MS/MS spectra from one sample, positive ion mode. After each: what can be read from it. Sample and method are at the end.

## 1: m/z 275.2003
275.2004 100 C18H27O2+ precursor
105.0699 37 C8H9+
119.0855 27 C9H11+
133.1013 26 C10H13+
145.1015 20 C11H13+
147.1172 20 C11H15+
107.0866 18 C8H11+
93.0709 15 C7H9+
257.1946 15
95.0864 14 C7H11+
Which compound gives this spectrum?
Ion formula C18H27O2+; adduct and structure open. Class: Fatty Acyls. Confidence 1.00. RT = 4.2 min

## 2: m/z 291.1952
291.1945 100 C18H27O3+ precursor
273.1845 81 C18H25O2+ loss of H2O
135.0822 75
81.0700 73 C6H9+
145.1031 53
105.0701 49 C8H9+
119.0870 49
109.0649 48 C7H9O+
131.0856 44 C10H11+
79.0544 43 C6H7+
Best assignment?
Ion formula C18H27O3+; adduct and structure open. Confidence 1.00. RT = 4.2 min

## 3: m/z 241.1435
227.1279 100 C12H19O4+ loss of CH2
163.1118 71 C11H15O+ loss of C2H6O3
135.1168 44 C10H15+
145.1013 23 C11H13+ loss of C2H8O4
95.0856 19 C7H11+
228.1313 16
107.0856 13 C8H11+
181.1224 13 C11H17O2+ loss of C2H4O2
93.0700 11 C7H9+
164.1151 11
Identity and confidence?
Likely formula C13H20O4 ([M+H]+, ion C13H21O4+). Confidence 0.99. RT = 4.2 min

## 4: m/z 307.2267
81.0701 100 C6H9+
275.2000 90 C18H27O2+ loss of CH4O
107.0855 79 C8H11+
291.1948 79
93.0699 57 C7H9+
125.0965 54 C8H13O+
97.1013 52 C7H13+
206.1573 51
97.0649 50 C6H9O+
145.1016 47 C11H13+
What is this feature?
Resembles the [M+H-H2O]+ spectrum of FA 18:3;O2 (m/z 293.2111); the precursor differs by +CH2. That gives C19H31O3+. The scaffold is a hypothesis. RT = 4.3 min

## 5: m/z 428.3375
286.2372 100 C16H32NO3+
272.2215 87 C15H30NO3+
119.0855 42 C9H11+
254.2112 37 C15H28NO2+
287.2401 21
428.3383 21 C24H46NO5+ precursor
410.3266 14 C24H44NO4+ loss of H2O
133.0647 14 C9H9O+
412.3490 10
130.1242 7
Annotation?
Ion formula probably C24H46NO5+. Confidence 0.51. RT = 4.3 min

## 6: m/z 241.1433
209.1174 100 C12H17O3+ loss of CH4O
111.0440 22 C6H7O2+
210.1239 19 C12H18O3+•
227.1311 19
81.0708 17 C6H9+
107.0868 13
95.0865 13 C7H11+
163.1134 10
93.0705 6 C7H9+
135.1184 6
What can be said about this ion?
Likely formula C13H20O4 ([M+H]+, ion C13H21O4+). Confidence 0.95. RT = 4.4 min.
Ranked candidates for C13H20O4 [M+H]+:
- methyl 7-(3-hydroxy-5-oxocyclopenten-1-yl)heptanoate, COC(=O)CCCCCCC1=CC(O)CC1=O 0.17
- methyl 7-(2,5-dioxocyclopentyl)heptanoate, COC(=O)CCCCCCC1C(=O)CCC1=O 0.03
- none of these 0.80

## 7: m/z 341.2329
291.1951 100 C18H27O3+ loss of CH6O2
125.0962 96 C8H13O+
97.1013 72 C7H13+
123.0805 68 C8H11O+
189.1122 67 C9H17O4+
81.0701 47 C6H9+
137.0962 42 C9H13O+
273.1848 37 C18H25O2+ loss of CH8O3
111.0441 36 C6H7O2+
292.1983 26
What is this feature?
Ion formula C19H33O5+; adduct and structure open. Confidence 0.99. RT = 4.4 min

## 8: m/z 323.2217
111.0441 100 C6H7O2+
137.0962 74 C9H13O+
291.1950 33 C18H27O3+ loss of CH4O
273.1848 22 C18H25O2+ loss of CH6O2
81.0701 21 C6H9+
125.0961 19 C8H13O+
323.2211 19 C19H31O4+ precursor
97.1013 18 C7H13+
105.0700 11 C8H9+
107.0856 10 C8H11+
Best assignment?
Ion formula C19H31O4+; adduct and structure open. Confidence 0.98. RT = 4.4 min

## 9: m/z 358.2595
291.1950 100 C18H27O3+ loss of CH9NO2
125.0961 52 C8H13O+
81.0700 45 C6H9+
97.1012 43 C7H13+
189.1120 40 C9H17O4+
111.0441 36 C6H7O2+
137.0961 35 C9H13O+
273.1846 35 C18H25O2+ loss of CH11NO3
123.0805 27 C8H11O+
292.1983 24
What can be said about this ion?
Likely formula C19H32O5 ([M+NH4]+, ion C19H36NO5+). Confidence 0.99. RT = 4.4 min

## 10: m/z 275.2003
275.2001 100 C18H27O2+ precursor
133.1012 33 C10H13+
147.1169 29 C11H15+
105.0699 26 C8H9+
119.0856 19 C9H11+
145.1012 17 C11H13+
91.0543 14 C7H7+
107.0855 13 C8H11+
257.1895 12 C18H25O+ loss of H2O
81.0700 11 C6H9+
What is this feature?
Ion formula C18H27O2+; adduct and structure open. Class: Fatty Acyls. Confidence 1.00. RT = 4.4 min

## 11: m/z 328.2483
189.1121 100 C9H17O4+
275.2001 88 C18H27O2+ loss of 2 H2O + NH3
125.0961 80 C8H13O+
107.0856 75 C8H11+
97.1012 57 C7H13+
276.2036 18
83.0856 18 C6H11+
171.1019 16 C9H15O3+
257.1899 14 C18H25O+ loss of H9NO3
79.0544 13 C6H7+
Which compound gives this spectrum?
Likely formula C18H30O4 ([M+NH4]+, ion C18H34NO4+). Confidence 0.96. RT = 4.4 min

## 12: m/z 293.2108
275.2006 100 C18H27O2+ loss of H2O
107.0855 92 C8H11+
81.0701 53 C6H9+
95.0855 45 C7H11+
93.0701 41 C7H9+
105.0699 39 C8H9+
79.0545 39 C6H7+
293.2139 36 C18H29O3+ precursor
97.1013 36 C7H13+
95.0493 35 C6H7O+
Best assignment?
Ion formula C18H29O3+; adduct and structure open. Class: Fatty Acyls. Confidence 1.00. RT = 4.5 min

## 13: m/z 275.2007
275.2003 100 C18H27O2+ precursor
133.1013 30 C10H13+
105.0700 29 C8H9+
119.0856 29 C9H11+
147.1169 22 C11H15+
159.1170 17 C12H15+
220.0973 15
91.0543 13 C7H7+
145.1031 12
81.0700 11 C6H9+
Which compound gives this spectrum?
Ion formula C18H27O2+; adduct and structure open. Class: Fatty Acyls. Confidence 1.00. RT = 4.5 min

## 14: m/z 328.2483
88.1121 100 C5H14N+
227.1279 79 C12H19O4+
296.2213 59 C17H30NO3+ loss of CH4O
191.1062 47
181.1224 44 C11H17O2+
328.2479 43 C18H34NO4+ precursor
163.1117 34 C11H15O+
209.1176 26
111.0454 22
275.1994 22 C18H27O2+ loss of 2 H2O + NH3
What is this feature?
Ion formula C18H34NO4+; adduct and structure open. Confidence 0.96. RT = 4.5 min

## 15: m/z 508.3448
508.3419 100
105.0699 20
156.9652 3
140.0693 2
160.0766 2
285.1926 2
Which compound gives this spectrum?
Unassigned. RT = 4.5 min

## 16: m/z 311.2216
275.2001 100 C18H27O2+ loss of 2 H2O
223.1330 84 C13H19O3+ loss of C5H12O
293.2106 80 C18H29O3+ loss of H2O
95.0491 66 C6H7O+
163.1118 47 C11H15O+
149.0963 43 C10H13O+
107.0856 37 C8H11+
209.1172 35 C12H17O3+
237.1123 31
125.0960 30 C8H13O+
Identity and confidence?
Ion formula C18H31O4+; adduct and structure open. Confidence 1.00. RT = 4.6 min

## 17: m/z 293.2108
95.0492 100 C6H7O+
275.2002 79 C18H27O2+ loss of H2O
223.1331 67 C13H19O3+ loss of C5H10
163.1118 48 C11H15O+
149.0961 45 C10H13O+
293.2103 44 C18H29O3+ precursor
107.0856 36 C8H11+
125.0961 30 C8H13O+
97.1012 26 C7H13+
145.1012 23 C11H13+
Which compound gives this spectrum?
Ion formula C18H29O3+; adduct and structure open. Confidence 1.00. RT = 4.6 min

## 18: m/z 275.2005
275.2002 100 C18H27O2+ precursor
133.1012 45 C10H13+
105.0699 38 C8H9+
119.0856 35 C9H11+
235.1689 27 C15H23O2+ loss of C3H4
147.1169 26 C11H15+
173.1326 23 C13H17+
145.1011 21 C11H13+
95.0856 19 C7H11+
91.0543 19 C7H7+
Which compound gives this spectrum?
Ion formula C18H27O2+; adduct and structure open. Class: Fatty Acyls. Confidence 1.00. RT = 4.6 min

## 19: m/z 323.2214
81.0700 100 C6H9+
291.1949 96 C18H27O3+ loss of CH4O
163.1117 57 C11H15O+
125.0961 48 C8H13O+
123.0805 44 C8H11O+
97.1013 44 C7H13+
273.1846 43 C18H25O2+ loss of CH6O2
107.0856 33 C8H11+
95.0855 32 C7H11+
79.0544 32 C6H7+
Best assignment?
Ion formula C19H31O4+; adduct and structure open. Class: Fatty Acyls. Confidence 1.00. RT = 4.7 min

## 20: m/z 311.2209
293.2106 100 C18H29O3+ loss of H2O
275.2000 52 C18H27O2+ loss of 2 H2O
81.0700 41 C6H9+
163.1117 35 C11H15O+
223.1326 33 C13H19O3+ loss of C5H12O
189.1126 31 C9H17O4+
95.0491 31 C6H7O+
95.0855 27 C7H11+
133.1012 26 C10H13+
83.0857 25 C6H11+
What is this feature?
Ion formula C18H31O4+; adduct and structure open. Confidence 1.00. RT = 4.7 min

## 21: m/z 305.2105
305.2093 100 C19H29O3+ precursor
81.0701 93 C6H9+
119.0857 58 C9H11+
273.1850 57 C18H25O2+ loss of CH4O
107.0855 42 C8H11+
289.1800 42 C18H25O3+ loss of CH4
145.1031 41
95.0854 40 C7H11+
91.0541 40 C7H7+
147.0807 39 C10H11O+
What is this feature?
Ion formula C19H29O3+; adduct and structure open. Confidence 1.00. RT = 4.7 min

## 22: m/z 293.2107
275.2001 100 C18H27O2+ loss of H2O
81.0700 97 C6H9+
293.2103 52 C18H29O3+ precursor
119.0855 51 C9H11+
95.0492 42 C6H7O+
133.1012 42 C10H13+
105.0699 41 C8H9+
95.0855 40 C7H11+
109.0648 37 C7H9O+
147.1169 35 C11H15+
Identity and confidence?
Ion formula C18H29O3+; adduct and structure open. Class: Fatty Acyls. Confidence 1.00. RT = 4.7 min

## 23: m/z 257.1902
257.1901 100 C18H25O+ precursor
145.1013 49 C11H13+
239.1798 43 C18H23+ loss of H2O
159.1173 35 C12H15+ loss of C6H10O
157.1013 30 C12H13+
173.1325 30 C13H17+ loss of C5H8O
131.0856 27 C10H11+
121.1011 26 C9H13+
140.0683 25
183.1190 21
Identity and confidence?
Ion formula C18H25O+; adduct and structure open. Confidence 1.00. RT = 4.7 min

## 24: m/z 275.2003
275.2000 100 C18H27O2+ precursor
133.1011 52 C10H13+
105.0699 37 C8H9+
119.0855 36 C9H11+
147.1168 23 C11H15+
91.0542 22 C7H7+
81.0700 20 C6H9+
145.1012 19 C11H13+
173.1325 18 C13H17+
93.0699 18 C7H9+
What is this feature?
Ion formula C18H27O2+; adduct and structure open. Class: Fatty Acyls. Confidence 1.00. RT = 4.7 min

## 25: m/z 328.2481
81.0700 100 C6H9+
135.1167 74 C10H15+
275.2001 65 C18H27O2+ loss of 2 H2O + NH3
181.1223 65 C11H17O2+
133.1011 64 C10H13+
93.0699 59 C7H9+
95.0855 59 C7H11+
119.0856 52 C9H11+
107.0855 52 C8H11+
109.1012 50 C8H13+
Best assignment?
Ion formula C18H34NO4+; adduct and structure open. Confidence 1.00. RT = 4.8 min

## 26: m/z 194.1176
194.1176 100 C11H16NO2+ precursor
135.0441 56 C8H7O2+ loss of C3H9N
178.0499 44
150.0551 32 C8H8NO2+ loss of C3H8
113.9637 10
81.0700 9 C6H9+
93.0700 7 C7H9+
136.0474 6
131.9742 5
107.0492 4 C7H7O+ loss of C4H9NO
What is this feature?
Ion formula C11H16NO2+; adduct and structure open. Confidence 0.97. RT = 4.8 min

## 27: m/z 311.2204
275.2002 100 C18H27O2+ loss of 2 H2O
81.0700 75 C6H9+
133.1011 70 C10H13+
107.0856 40 C8H11+
109.1013 36 C8H13+
119.0857 35 C9H11+
121.1012 35 C9H13+
105.0699 34 C8H9+
95.0855 32 C7H11+
147.1170 32 C11H15+
Which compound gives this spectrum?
Ion formula C18H31O4+; adduct and structure open. Class: Fatty Acyls. Confidence 1.00. RT = 4.8 min

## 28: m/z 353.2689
261.2209 100 C18H29O+ loss of C3H8O3
81.0700 67 C6H9+
95.0855 59 C7H11+
109.1012 40 C8H13+
121.1012 39 C9H13+
135.1168 36 C10H15+
93.0699 33 C7H9+
243.2106 33 C18H27+
107.0855 30 C8H11+
149.1325 28 C11H17+
Best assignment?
Ion formula C21H37O4+; adduct and structure open. Class: Fatty Acyls. Confidence 1.00. RT = 4.8 min

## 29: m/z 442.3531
424.3422 100 C25H46NO4+ loss of H2O
286.2372 94 C16H32NO3+
268.2268 54 C16H30NO2+
425.3455 37
254.2113 17 C15H28NO2+
364.3212 17 C23H42NO2+ loss of C2H6O3
310.2374 14 C18H32NO3+
392.3163 13 C24H42NO3+ loss of CH6O2
170.1540 13 C10H20NO+
269.2299 11
What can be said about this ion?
Likely formula C25H47NO5 ([M+H]+, ion C25H48NO5+). Confidence 0.95. RT = 4.8 min

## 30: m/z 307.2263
275.2000 100 C18H27O2+ loss of CH4O
107.0855 83 C8H11+
81.0700 47 C6H9+
97.0648 44 C6H9O+
193.1223 40
133.1013 37 C10H13+
79.0544 36 C6H7+
93.0699 35 C7H9+
125.0961 34 C8H13O+
307.2303 33 C19H31O3+ precursor
Identity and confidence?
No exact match. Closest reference: FA 18:2;O3 ([M+H-2H2O]+ 293.2111), shifted by +14.0157 (+CH2). Ion formula C19H31O3+. Probably one more CH2 (methylated form or homolog); the site is not known. The scaffold is a hypothesis. RT = 4.8 min

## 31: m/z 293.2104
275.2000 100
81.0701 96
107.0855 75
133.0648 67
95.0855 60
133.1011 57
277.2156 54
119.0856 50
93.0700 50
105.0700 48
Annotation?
Unassigned. RT = 4.8 min

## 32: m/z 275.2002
275.2000 100 C18H27O2+ precursor
133.1012 61 C10H13+
105.0701 37 C8H9+
119.0856 34 C9H11+
135.0821 33
107.0855 30 C8H11+
173.1326 27 C13H17+
147.1170 26 C11H15+
151.1117 25 C10H15O+
93.0699 22 C7H9+
Best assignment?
Ion formula C18H27O2+; adduct and structure open. Class: Fatty Acyls. Confidence 1.00. RT = 4.8 min

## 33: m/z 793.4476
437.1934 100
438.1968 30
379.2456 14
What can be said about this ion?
Not annotated. RT = 4.9 min

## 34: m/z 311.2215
81.0701 100 C6H9+
275.2001 95 C18H27O2+ loss of 2 H2O
95.0855 73 C7H11+
147.1169 59 C11H15+
293.2106 51 C18H29O3+ loss of H2O
105.0699 50 C8H9+
109.1012 48 C8H13+
119.0856 42 C9H11+
93.0699 40 C7H9+
133.1012 40 C10H13+
Annotation?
Ion formula C18H31O4+; adduct and structure open. Confidence 1.00. RT = 4.9 min

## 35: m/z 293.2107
275.2002 100 C18H27O2+ loss of H2O
81.0701 86 C6H9+
293.2104 54 C18H29O3+ precursor
133.1012 45 C10H13+
95.0855 39 C7H11+
93.0700 38 C7H9+
109.0649 38 C7H9O+
105.0699 37 C8H9+
147.1169 35 C11H15+
119.0855 34 C9H11+
Annotation?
Ion formula C18H29O3+; adduct and structure open. Class: Fatty Acyls. Confidence 1.00. RT = 4.9 min

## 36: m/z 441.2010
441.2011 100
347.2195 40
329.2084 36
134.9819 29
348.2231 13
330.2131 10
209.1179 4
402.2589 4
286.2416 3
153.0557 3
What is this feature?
No annotation. RT = 4.9 min

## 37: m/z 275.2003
275.2002 100 C18H27O2+ precursor
133.1012 51 C10H13+
105.0699 31 C8H9+
119.0856 30 C9H11+
151.1118 21 C10H15O+
149.0961 21 C10H13O+
147.1169 21 C11H15+
93.0699 20 C7H9+
257.1899 20 C18H25O+ loss of H2O
107.0856 19 C8H11+
What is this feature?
Ion formula C18H27O2+; adduct and structure open. Class: Fatty Acyls. Confidence 1.00. RT = 4.9 min

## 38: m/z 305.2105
135.0804 100 C9H11O+
163.0753 56
305.2097 50 C19H29O3+ precursor
273.1847 47
289.1795 45
81.0701 42 C6H9+
145.1012 40 C11H13+
107.0856 37 C8H11+
119.0855 33 C9H11+
93.0700 33 C7H9+
What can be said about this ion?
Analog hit: FA 18:3;O2 | [M+H-H2O]+ | delta +12.0000 | +C. That gives C19H29O3+. The scaffold is a hypothesis. RT = 4.9 min

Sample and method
Source: Zea mays with Bacillus subtilis
MS platform: Q-Exactive
Preparation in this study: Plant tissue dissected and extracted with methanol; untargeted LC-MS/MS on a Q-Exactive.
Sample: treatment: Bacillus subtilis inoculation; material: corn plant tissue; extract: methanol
Data set: Corn-Bacillus Interaction V
